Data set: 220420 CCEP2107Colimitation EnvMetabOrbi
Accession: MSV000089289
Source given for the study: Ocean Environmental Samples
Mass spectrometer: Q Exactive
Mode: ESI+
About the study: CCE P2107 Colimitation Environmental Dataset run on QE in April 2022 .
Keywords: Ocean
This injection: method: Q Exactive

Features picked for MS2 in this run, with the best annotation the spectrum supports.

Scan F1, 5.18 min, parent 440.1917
HIGH, over 50%: 359.1491 [C20H23O6+ (CH7NO3 lost)] 387.1440 [C21H23O7+ (2 H2O + NH3 lost)] 405.1546 [C21H25O8+ (H2O + NH3 lost)] 423.1664 [C21H27O9+ (NH3 lost)] | MID, 15 to 50%: 229.1220 [C15H17O2+] 239.1071 [C16H15O2+] 241.1227 [C16H17O2+] 253.1234 257.1172 [C16H17O3+] 271.1337 [C17H19O3+] 281.1174 [C18H17O3+] 285.1123 295.1331 [C19H19O3+] 297.1486 [C19H21O3+] 299.1277 [C18H19O4+] 313.1436 [C19H21O4+] 317.1388 [C18H21O5+] 327.1228 [C19H19O5+] 327.1598 [C20H23O4+] 331.1541 [C19H23O5+] 341.1386 [C20H21O5+ (CH9NO4 lost)] 341.1759 345.1338 [C19H21O6+ (C2H9NO3 lost)] 359.1867 363.1441 [C19H23O7+ (C2H7NO2 lost)] 369.1325 369.1709 373.1289 [C20H21O7+ (CH9NO2 lost)] 377.1604 [C20H25O7+ (CH5NO2 lost)] 387.1824 391.1395 [C20H23O8+ (CH7NO lost)] 405.1935 440.1856 | LOW, up to 15%: 211.1123 [C15H15O+] 225.1274 [C16H17O+] 285.1485 [C18H21O3+]
Assignment: Likely formula C21H26O9 ([M+NH4]+, ion C21H30NO9+).

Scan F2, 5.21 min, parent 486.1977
HIGH, over 50%: 89.0598 [C4H9O2+] 99.0441 [C5H7O2+] 133.0860 [C6H13O3+] 213.1112 405.1523 433.1388 451.1548 | MID, 15 to 50%: 83.0492 [C5H7O+] 109.0649 [C7H9O+] 137.0598 [C8H9O2+] 177.1126 [C8H17O4+] 271.1328 [C17H19O3+] 285.1125 299.1279 313.1071 313.1435 [C19H21O4+] 327.1228 [C19H19O5+] 327.1596 [C20H23O4+] 341.1384 [C20H21O5+] 345.1336 [C19H21O6+] 355.1170 [C20H19O6+] 355.1548 [C21H23O5+] 359.1489 [C20H23O6+] 369.1727 373.1259 387.1432 [C21H23O7+ (CH9NO4 lost)] 387.1816 391.1366 401.1161 415.1372 415.1833 [C19H29NO9+•] 419.1258 423.1637 433.1912 437.1405 469.1689
Assignment: Ion formula C22H32NO11+; adduct and structure open.

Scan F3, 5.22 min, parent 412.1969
HIGH, over 50%: 331.1544 [C19H23O5+ (CH7NO3 lost)] 359.1492 [C20H23O6+ (2 H2O + NH3 lost)] 377.1600 [C20H25O7+ (H2O + NH3 lost)] 395.1708 [C20H27O8+ (NH3 lost)] | MID, 15 to 50%: 229.1226 [C15H17O2+] 243.1379 [C16H19O2+] 253.1231 [C17H17O2+] 257.1176 271.1331 [C17H19O3+] 285.1486 [C18H21O3+] 289.1434 [C17H21O4+] 299.1279 [C18H19O4+] 303.1230 [C17H19O5+] 303.1595 [C18H23O4+] 313.1436 [C19H21O4+ (CH9NO4 lost)] 317.1388 [C18H21O5+ (C2H9NO3 lost)] 331.1174 [C18H19O6+ (C2H11NO2 lost)] 335.1496 [C18H23O6+ (C2H7NO2 lost)] 341.1383 [C20H21O5+ (H9NO3 lost)] 345.1340 [C19H21O6+ (CH9NO2 lost)] 349.1278 [C18H21O7+ (C2H9NO lost)] 349.1653 [C19H25O6+ (CH5NO2 lost)] 377.1217 395.1320 412.1984 [C20H30NO8+ (precursor)] | LOW, up to 15%: 171.1169 [C13H15+] 199.1119 [C14H15O+] 215.1071 [C14H15O2+] 225.1277 [C16H17O+] 241.1227 243.1017 245.1174 [C15H17O3+] 267.1384 [C18H19O2+] 285.1127 [C17H17O4+] 359.1116 363.1454
Assignment: Likely formula C20H26O8 ([M+NH4]+, ion C20H30NO8+).
